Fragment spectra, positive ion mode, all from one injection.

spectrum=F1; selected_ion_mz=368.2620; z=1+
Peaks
mz 152.0528 intens 9 "C8H10NS+"
mz 164.0527 intens 4
mz 166.0686 intens 4 "C9H12NS+"
mz 178.0690 intens 3
mz 308.2398 intens 19 "C19H34NS+"
mz 318.2250 intens 11 "C20H32NS+"
mz 336.2352 intens 100 "C20H34NOS+"
mz 354.2460 intens 4
mz 368.2620 intens 19 "precursor"
Interpretation: Ion C21H38NO2S+, likely [M+H]+ of C21H37NO2S; structure open. Likely class: Azoles. Confidence 0.97. Retention 843 s.
Candidates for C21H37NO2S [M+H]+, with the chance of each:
CCCCCCCCCCCCCCCc1sc(C)nc1C(=O)OC (in silico) (15%)
CCCCCCCCCCCCCCCCc1scnc1C(=O)OC (in silico) (6%)
methyl 2-amino-5-pentadecylthiophene-3-carboxylate, CCCCCCCCCCCCCCCc1cc(C(=O)OC)c(N)s1 (4%)
other (75%)

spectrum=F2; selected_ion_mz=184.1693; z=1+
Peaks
mz 81.0700 intens 25 "C6H9+"
mz 83.0857 intens 73 "C6H11+"
mz 85.0649 intens 4
mz 86.0600 intens 16 "C4H8NO+"
mz 93.0700 intens 29 "C7H9+"
mz 95.0854 intens 17 "C7H11+"
mz 97.0649 intens 26 "C6H9O+"
mz 97.1010 intens 15 "C7H13+"
mz 100.0757 intens 28 "C5H10NO+"
mz 107.0855 intens 28 "C8H11+"
mz 109.1009 intens 16 "C8H13+"
mz 111.0806 intens 27 "C7H11O+"
mz 114.0915 intens 23 "C6H12NO+"
mz 121.1012 intens 24 "C9H13+"
mz 123.1170 intens 10 "C9H15+"
mz 125.0958 intens 11 "C8H13O+"
mz 125.1324 intens 16 "C9H17+"
mz 128.1067 intens 11 "C7H14NO+"
mz 142.1588 intens 13 "C9H20N+"
mz 149.1325 intens 100 "C11H17+"
mz 167.1431 intens 58 "C11H19O+"
mz 184.1696 intens 71 "precursor"
Interpretation: The ion is C11H22NO+. Confidence 1.00. Retention 796 s.

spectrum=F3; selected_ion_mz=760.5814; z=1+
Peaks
mz 83.0856 intens 4 "C6H11+"
mz 85.1014 intens 16 "C6H13+"
mz 87.0441 intens 11 "C4H7O2+"
mz 89.0597 intens 100 "C4H9O2+"
mz 97.1011 intens 8 "C7H13+"
mz 111.1170 intens 4 "C8H15+"
mz 117.0909 intens 10 "C6H13O2+"
mz 133.0858 intens 55 "C6H13O3+"
mz 177.1127 intens 17 "C8H17O4+"
mz 285.2775 intens 4
mz 447.3495 intens 3
Interpretation: Ion C38H82NO13+, likely [M+NH4]+ of C38H78O13; structure open. Confidence 0.96. Retention 823 s.
Candidates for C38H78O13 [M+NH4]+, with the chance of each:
CCCCCCCCCCCCCCOCCOCCOCCOCCOCCOCCOCCOCCOCCOCCOCCOCCO (30%)
other (70%)

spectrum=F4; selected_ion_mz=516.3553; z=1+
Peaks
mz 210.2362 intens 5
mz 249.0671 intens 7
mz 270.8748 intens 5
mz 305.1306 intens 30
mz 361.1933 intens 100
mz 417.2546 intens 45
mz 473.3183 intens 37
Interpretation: Not annotated. Retention 856 s.

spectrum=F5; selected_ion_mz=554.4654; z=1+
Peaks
mz 85.1013 intens 14 "C6H13+"
mz 89.0597 intens 100
mz 97.1011 intens 4
mz 133.0860 intens 56
mz 177.1120 intens 16
mz 327.2016 intens 13 "C14H31O8+"
mz 342.0694 intens 8
mz 537.4351 intens 11 "C29H61O8+"
Interpretation: Ion C29H64NO8+, likely [M+NH4]+ of C29H60O8; structure open. Likely class: Organooxygen compounds. Confidence 0.98. Retention 859 s.
Candidates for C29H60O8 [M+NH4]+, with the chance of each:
CCCCCCCCCCCCCCCOCCOCCOCCOCCOCCOCCOCCO (48%)
other (52%)

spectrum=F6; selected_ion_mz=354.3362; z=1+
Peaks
mz 81.0700 intens 64 "C6H9+"
mz 83.0856 intens 86 "C6H11+"
mz 85.1011 intens 21 "C6H13+"
mz 95.0855 intens 57 "C7H11+"
mz 97.1012 intens 100 "C7H13+"
mz 103.0753 intens 51 "C5H11O2+"
mz 109.1011 intens 28 "C8H13+"
mz 111.1168 intens 46 "C8H15+"
mz 121.1012 intens 10 "C9H13+"
mz 123.1170 intens 21 "C9H15+"
mz 125.1323 intens 10 "C9H17+"
mz 137.1325 intens 16 "C10H17+"
mz 147.1168 intens 8 "C11H15+"
mz 149.1328 intens 16 "C11H17+"
mz 189.1636 intens 8 "C14H21+"
mz 193.1589 intens 8 "C13H21O+"
mz 284.2946 intens 22 "C18H38NO+"
mz 301.2883 intens 20 "C22H37+"
mz 309.3162 intens 10 "C21H41O+"
mz 319.2980 intens 51 "C22H39O+"
mz 337.3101 intens 20 "C22H41O2+"
mz 354.3359 intens 31 "precursor"
Interpretation: The ion is C22H44NO2+. Confidence 0.96. Retention 846 s.

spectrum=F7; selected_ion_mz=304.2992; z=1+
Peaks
mz 91.0542 intens 39 "C7H7+"
mz 96.0961 intens 1
mz 98.9180 intens 2
mz 164.0742 intens 2
mz 212.2374 intens 22 "C14H30N+"
mz 218.8022 intens 2
mz 254.0439 intens 2
mz 304.2992 intens 100 "precursor"
Interpretation: The ion is C21H38N+. Likely class: Benzene and substituted derivatives. Confidence 1.00. Retention 836 s.

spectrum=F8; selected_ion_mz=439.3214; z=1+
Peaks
mz 89.0598 intens 8
mz 109.1013 intens 6 "C8H13+"
mz 133.0860 intens 4
mz 139.0754 intens 3
mz 149.1326 intens 4
mz 167.1431 intens 3
mz 195.1380 intens 8 "C12H19O2+"
mz 243.1379 intens 3
mz 297.1845 intens 20 "C20H25O2+"
mz 326.1873 intens 4
mz 327.1955 intens 6 "C21H27O3+"
mz 353.2480 intens 100 "C24H33O2+"
mz 439.3210 intens 51 "precursor"
Interpretation: The ion is C29H43O3+. Confidence 0.97. Retention 798 s.

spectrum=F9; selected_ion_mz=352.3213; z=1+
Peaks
mz 79.0544 intens 6 "C6H7+"
mz 81.0700 intens 65 "C6H9+"
mz 83.0856 intens 21 "C6H11+"
mz 93.0699 intens 9 "C7H9+"
mz 95.0855 intens 78 "C7H11+"
mz 97.1012 intens 15 "C7H13+"
mz 107.0856 intens 11 "C8H11+"
mz 109.1012 intens 46 "C8H13+"
mz 121.1012 intens 15 "C9H13+"
mz 123.1168 intens 23 "C9H15+"
mz 133.1013 intens 6 "C10H13+"
mz 135.1167 intens 12 "C10H15+"
mz 137.1326 intens 11 "C10H17+"
mz 149.1324 intens 7 "C11H17+"
mz 153.1273 intens 7 "C10H17O+"
mz 161.1325 intens 6 "C12H17+"
mz 173.1325 intens 6 "C13H17+"
mz 187.1483 intens 7 "C14H19+"
mz 307.2990 intens 7 "C21H39O+"
mz 317.2836 intens 17 "C22H37O+"
mz 335.2942 intens 100 "C22H39O2+"
mz 352.3211 intens 22 "precursor"
Interpretation: The ion is C22H42NO2+. Confidence 1.00. Retention 809 s.

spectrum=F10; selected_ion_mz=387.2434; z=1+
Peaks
mz 183.0918 intens 20 "C12H11N2+"
mz 233.9756 intens 3
mz 330.1726 intens 13 "C22H22N2O+•"
mz 331.1819 intens 11 "C22H23N2O+"
mz 332.1867 intens 6 "C22H24N2O+•"
mz 372.2201 intens 4 "C25H28N2O+•"
mz 387.2437 intens 100 "precursor"
Interpretation: The ion is C26H31N2O+. Confidence 0.97. Retention 831 s.
Candidates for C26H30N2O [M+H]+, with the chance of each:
CC(C)(C)C1=CC(=Nc2ccc(Nc3ccccc3)cc2)C=C(C(C)(C)C)C1=O (18%)
other (82%)

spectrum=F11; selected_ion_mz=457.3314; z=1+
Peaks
mz 95.0856 intens 4
mz 109.1014 intens 5 "C8H13+"
mz 139.0753 intens 3
mz 149.1326 intens 4 "C11H17+"
mz 167.1429 intens 3
mz 195.1381 intens 8 "C12H19O2+"
mz 219.1748 intens 12 "C15H23O+"
mz 239.1643 intens 6 "C14H23O3+"
mz 243.1377 intens 3
mz 257.1897 intens 3
mz 275.1105 intens 4
mz 297.1843 intens 13 "C20H25O2+"
mz 327.1951 intens 7 "C21H27O3+"
mz 353.2479 intens 92 "C24H33O2+"
mz 439.3212 intens 100 "C29H43O3+"
mz 457.3320 intens 4 "precursor"
Interpretation: The ion is C29H45O4+. Confidence 0.99. Retention 799 s.

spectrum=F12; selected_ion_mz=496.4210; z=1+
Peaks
mz 89.0598 intens 100
mz 133.0860 intens 63
mz 177.1123 intens 20
mz 195.1228 intens 3
mz 239.1491 intens 4 "C10H23O6+"
mz 283.1749 intens 58 "C12H27O7+"
Interpretation: Ion C26H58NO7+, likely [M+NH4]+ of C26H54O7; structure open. Likely class: Organooxygen compounds. Confidence 0.92. Retention 804 s.
Candidates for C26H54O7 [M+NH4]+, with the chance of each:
3,6,9,12,15,18-Hexaoxadotriacontan-1-ol, CCCCCCCCCCCCCCOCCOCCOCCOCCOCCOCCO (30%)
CCCCCCCCCCCCC(C)OCCOCCOCCOCCOCCOCCO (in silico) (7%)
other (63%)

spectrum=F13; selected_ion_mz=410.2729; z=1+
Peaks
mz 95.0855 intens 3
mz 126.0370 intens 8 "C6H8NS+"
mz 152.0528 intens 8 "C8H10NS+"
mz 166.0690 intens 3
mz 238.1264 intens 6 "C13H20NOS+"
mz 248.1471 intens 6 "C15H22NS+"
mz 252.1413 intens 10 "C14H22NOS+"
mz 266.1570 intens 11 "C15H24NOS+"
mz 342.2252 intens 50 "C22H32NS+"
mz 350.2508 intens 6 "C21H36NOS+"
mz 360.2359 intens 100 "C22H34NOS+"
mz 378.2464 intens 96 "C22H36NO2S+"
mz 410.2724 intens 70 "precursor"
Interpretation: Ion C23H40NO3S+, likely [M+H]+ of C23H39NO3S; structure open. Confidence 0.93. Retention 839 s.

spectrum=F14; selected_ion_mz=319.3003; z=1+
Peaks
mz 79.0544 intens 6 "C6H7+"
mz 81.0701 intens 74 "C6H9+"
mz 83.0857 intens 11 "C6H11+"
mz 85.1014 intens 10 "C6H13+"
mz 89.0597 intens 9
mz 93.0700 intens 13 "C7H9+"
mz 95.0856 intens 83 "C7H11+"
mz 97.1012 intens 14 "C7H13+"
mz 107.0855 intens 11 "C8H11+"
mz 109.1013 intens 49 "C8H13+"
mz 111.1169 intens 5 "C8H15+"
mz 119.0854 intens 5 "C9H11+"
mz 121.1014 intens 19 "C9H13+"
mz 123.1166 intens 28 "C9H15+"
mz 133.1018 intens 9 "C10H13+"
mz 135.1168 intens 15 "C10H15+"
mz 137.1325 intens 12 "C10H17+"
mz 147.1169 intens 5 "C11H15+"
mz 149.1326 intens 9 "C11H17+"
mz 263.2003 intens 9
mz 301.2876 intens 19 "C22H37+"
mz 319.2995 intens 100 "precursor"
Interpretation: The ion is C22H39O+. Likely class: Fatty Acyls. Confidence 1.00. Retention 803 s.

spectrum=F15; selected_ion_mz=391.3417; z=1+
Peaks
mz 85.1013 intens 20 "C6H13+"
mz 89.0597 intens 100
mz 97.1006 intens 3
mz 107.0703 intens 4 "C4H11O3+"
mz 133.0861 intens 48
mz 177.1123 intens 3
mz 195.1227 intens 26 "C8H19O5+"
mz 377.6917 intens 3
Interpretation: The ion is C22H47O5+. Likely class: Organooxygen compounds. Confidence 1.00. Retention 829 s.

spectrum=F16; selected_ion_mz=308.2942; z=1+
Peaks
mz 81.0700 intens 87 "C6H9+"
mz 83.0856 intens 53 "C6H11+"
mz 93.0699 intens 22 "C7H9+"
mz 95.0855 intens 100 "C7H11+"
mz 97.1012 intens 43 "C7H13+"
mz 107.0855 intens 24 "C8H11+"
mz 109.1012 intens 63 "C8H13+"
mz 111.1169 intens 20 "C8H15+"
mz 114.0914 intens 17 "C6H12NO+"
mz 119.0855 intens 22 "C9H11+"
mz 121.1011 intens 37 "C9H13+"
mz 123.1168 intens 30 "C9H15+"
mz 133.1011 intens 29 "C10H13+"
mz 135.1168 intens 25 "C10H15+"
mz 137.1325 intens 16 "C10H17+"
mz 147.1168 intens 23 "C11H15+"
mz 149.1324 intens 15 "C11H17+"
mz 161.1325 intens 21 "C12H17+"
mz 175.1482 intens 17
mz 273.2573 intens 62 "C20H33+"
mz 291.2678 intens 82 "C20H35O+"
mz 308.2942 intens 46 "precursor"
Interpretation: The ion is C20H38NO+. Confidence 1.00. Retention 797 s.

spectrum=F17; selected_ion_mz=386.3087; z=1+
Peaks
mz 81.0700 intens 43 "C6H9+"
mz 83.0856 intens 15 "C6H11+"
mz 87.0263 intens 44 "C4H7S+"
mz 93.0700 intens 7 "C7H9+"
mz 95.0855 intens 53 "C7H11+"
mz 97.1011 intens 7 "C7H13+"
mz 101.0421 intens 7 "C5H9S+"
mz 107.0851 intens 14 "C8H11+"
mz 109.1013 intens 30 "C8H13+"
mz 121.1013 intens 16 "C9H13+"
mz 123.1170 intens 15 "C9H15+"
mz 133.1010 intens 6 "C10H13+"
mz 135.1170 intens 14 "C10H15+"
mz 137.1325 intens 8 "C10H17+"
mz 157.1040 intens 9 "C9H17S+"
mz 173.1326 intens 6 "C13H17+"
mz 299.2725 intens 6 "C22H35+"
mz 317.2839 intens 38 "C22H37O+"
mz 334.3100 intens 8 "C22H40NO+"
mz 351.2715 intens 100 "C22H39OS+"
mz 369.2835 intens 20 "C22H41O2S+"
mz 386.3053 intens 15 "precursor"
Interpretation: Formula C22H43NO2S ([M+H]+), rings plus double bonds: 2. No structure assigned. Retention 797 s.

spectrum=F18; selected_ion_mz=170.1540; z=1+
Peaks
mz 111.1172 intens 17 "C8H15+"
mz 128.1433 intens 100 "C8H18N+"
mz 170.1540 intens 84 "precursor"
Interpretation: Ion C10H20NO+, likely [M+H]+ of C10H19NO; structure open. Confidence 0.93. Retention 836 s.

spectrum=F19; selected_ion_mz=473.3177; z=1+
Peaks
mz 249.0675 intens 28 "C13H14O3P+"
mz 305.1294 intens 50 "C17H22O3P+"
mz 361.1927 intens 100 "C21H30O3P+"
mz 417.2552 intens 33 "C25H38O3P+"
mz 473.3132 intens 8 "precursor"
Interpretation: Ion C29H46O3P+, likely [M+H]+ of C29H45O3P; structure open. Likely class: Benzene and substituted derivatives. Confidence 0.93. Retention 855 s.
Candidates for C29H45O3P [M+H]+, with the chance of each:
CC(C)(C)c1ccc(OP(C)(=O)Oc2ccc(C(C)(C)C)cc2C(C)(C)C)c(C(C)(C)C)c1 (25%)
bis(2,4-ditert-butylphenyl) methyl phosphite, COP(Oc1ccc(C(C)(C)C)cc1C(C)(C)C)Oc1ccc(C(C)(C)C)cc1C(C)(C)C (14%)
Cc1cc(C(C)(C)C)c(OP(O)Oc2ccc(C(C)(C)C)cc2C(C)(C)C)c(C(C)(C)C)c1 (11%)
other (50%)

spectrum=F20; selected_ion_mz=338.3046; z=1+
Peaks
mz 79.0543 intens 15 "C6H7+"
mz 81.0701 intens 53 "C6H9+"
mz 83.0857 intens 38 "C6H11+"
mz 93.0698 intens 51 "C7H9+"
mz 95.0856 intens 65 "C7H11+"
mz 97.1012 intens 37 "C7H13+"
mz 107.0855 intens 41 "C8H11+"
mz 109.1009 intens 36 "C8H13+"
mz 111.1168 intens 18 "C8H15+"
mz 121.1011 intens 100 "C9H13+"
mz 123.1167 intens 18 "C9H15+"
mz 135.1167 intens 81 "C10H15+"
mz 145.1012 intens 6 "C11H13+"
mz 149.1325 intens 27 "C11H17+"
mz 159.1172 intens 7 "C12H15+"
mz 179.1783 intens 6 "C13H23+"
mz 187.1485 intens 6
mz 275.2734 intens 70 "C20H35+"
mz 285.2580 intens 17 "C21H33+"
mz 303.2678 intens 24 "C21H35O+"
mz 321.2789 intens 22 "C21H37O2+"
mz 338.3054 intens 15 "precursor"
Interpretation: The ion is C21H40NO2+. Confidence 0.98. Retention 822 s.

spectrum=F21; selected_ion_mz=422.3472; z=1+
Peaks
mz 85.1013 intens 26 "C6H13+"
mz 87.0441 intens 17 "C4H7O2+"
mz 89.0598 intens 86
mz 107.0703 intens 7 "C4H11O3+"
mz 133.0859 intens 52
mz 151.0965 intens 9 "C6H15O4+"
mz 177.1121 intens 12
mz 195.1227 intens 100 "C8H19O5+"
mz 205.1073 intens 8 "C9H17O5+"
mz 223.1181 intens 13 "C9H19O6+"
mz 377.3265 intens 23 "C21H45O5+"
Interpretation: Ion C22H48NO6+, likely [M+NH4]+ of C22H44O6; structure open. Likely class: Carboxylic acids and derivatives. Confidence 0.94. Retention 795 s.
Candidates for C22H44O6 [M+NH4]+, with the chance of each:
CCCCCCCCCCCCCOCCOCCOCCOCCOC=O (in silico) (12%)
other (88%)

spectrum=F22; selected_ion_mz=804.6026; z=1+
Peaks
mz 85.1013 intens 15 "C6H13+"
mz 87.0439 intens 20 "C4H7O2+"
mz 89.0597 intens 100 "C4H9O2+"
mz 97.1008 intens 3
mz 117.0906 intens 6 "C6H13O2+"
mz 133.0860 intens 53 "C6H13O3+"
mz 157.8224 intens 3
mz 177.1119 intens 12 "C8H17O4+"
mz 343.3692 intens 3
mz 427.9226 intens 4
mz 447.3494 intens 4
mz 484.7907 intens 3
Interpretation: Ion C40H86NO14+, likely [M+NH4]+ of C40H82O14; structure open. Likely class: Organooxygen compounds. Confidence 0.91. Retention 822 s.
Candidates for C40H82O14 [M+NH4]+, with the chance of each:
CCCCCCCCCCCCCCOCCOCCOCCOCCOCCOCCOCCOCCOCCOCCOCCOCCOCCO (49%)
other (51%)

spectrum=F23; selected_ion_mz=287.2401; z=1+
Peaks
mz 77.0058 intens 9 "C2H5OS+"
mz 81.0700 intens 3 "C6H9+"
mz 83.0857 intens 11 "C6H11+"
mz 85.1013 intens 6 "C6H13+"
mz 87.0265 intens 3 "C4H7S+"
mz 91.0213 intens 4 "C3H7OS+"
mz 95.0856 intens 3 "C7H11+"
mz 97.1013 intens 11 "C7H13+"
mz 101.0421 intens 2 "C5H9S+"
mz 105.0370 intens 3 "C4H9OS+"
mz 109.1013 intens 3 "C8H13+"
mz 111.1169 intens 5 "C8H15+"
mz 115.0578 intens 2 "C6H11S+"
mz 119.0527 intens 2 "C5H11OS+"
mz 123.1170 intens 2 "C9H15+"
mz 133.0683 intens 2 "C6H13OS+"
mz 147.0841 intens 2 "C7H15OS+"
mz 161.0996 intens 2 "C8H17OS+"
mz 175.1153 intens 2 "C9H19OS+"
mz 189.1306 intens 2 "C10H21OS+"
mz 203.1472 intens 1 "C11H23OS+"
mz 287.2401 intens 100 "precursor"
Interpretation: Ion C17H35OS+, likely [M+H]+ of C17H34OS; structure open. Confidence 0.95. Retention 801 s.

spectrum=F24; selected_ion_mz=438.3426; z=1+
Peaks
mz 76.0767 intens 5
mz 85.1013 intens 19 "C6H13+"
mz 87.0441 intens 9 "C4H7O2+"
mz 89.0596 intens 33 "C4H9O2+"
mz 97.1002 intens 4 "C7H13+"
mz 103.0390 intens 100 "C4H7O3+"
mz 103.0754 intens 76 "C5H11O2+"
mz 121.0862 intens 18 "C5H13O3+"
mz 131.0701 intens 9 "C6H11O3+"
mz 133.0857 intens 20 "C6H13O3+"
mz 147.0661 intens 6 "C6H11O4+"
mz 207.1226 intens 16 "C9H19O5+"
mz 235.1181 intens 5 "C10H19O6+"
mz 253.1281 intens 10 "C10H21O7+"
mz 319.9240 intens 4
mz 341.9024 intens 5
mz 388.2471 intens 5
mz 421.3159 intens 6 "C22H45O7+"
Interpretation: Ion C22H48NO7+, likely [M+NH4]+ of C22H44O7; structure open. Confidence 0.98. Retention 847 s.
Candidates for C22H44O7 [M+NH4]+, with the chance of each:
3,6,9,12,15-Pentaoxaheptacosanoicacid, CCCCCCCCCCCCOCCOCCOCCOCCOCC(=O)O (49%)
other (51%)

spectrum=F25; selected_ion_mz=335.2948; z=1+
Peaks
mz 79.0544 intens 9 "C6H7+"
mz 81.0701 intens 84 "C6H9+"
mz 83.0857 intens 20 "C6H11+"
mz 87.0442 intens 44 "C4H7O2+"
mz 88.0476 intens 10
mz 93.0700 intens 13 "C7H9+"
mz 95.0856 intens 100 "C7H11+"
mz 97.1011 intens 13 "C7H13+"
mz 107.0856 intens 11 "C8H11+"
mz 109.1012 intens 59 "C8H13+"
mz 121.1012 intens 13 "C9H13+"
mz 123.1169 intens 29 "C9H15+"
mz 131.0855 intens 6 "C10H11+"
mz 133.1012 intens 6 "C10H13+"
mz 135.1168 intens 12 "C10H15+"
mz 137.1324 intens 10 "C10H17+"
mz 147.1167 intens 7 "C11H15+"
mz 149.1323 intens 8 "C11H17+"
mz 161.1323 intens 6 "C12H17+"
mz 173.1324 intens 7 "C13H17+"
mz 317.2834 intens 19 "C22H37O+"
mz 335.2941 intens 83 "precursor"
Interpretation: The ion is C22H39O2+. Confidence 1.00. Retention 808 s.
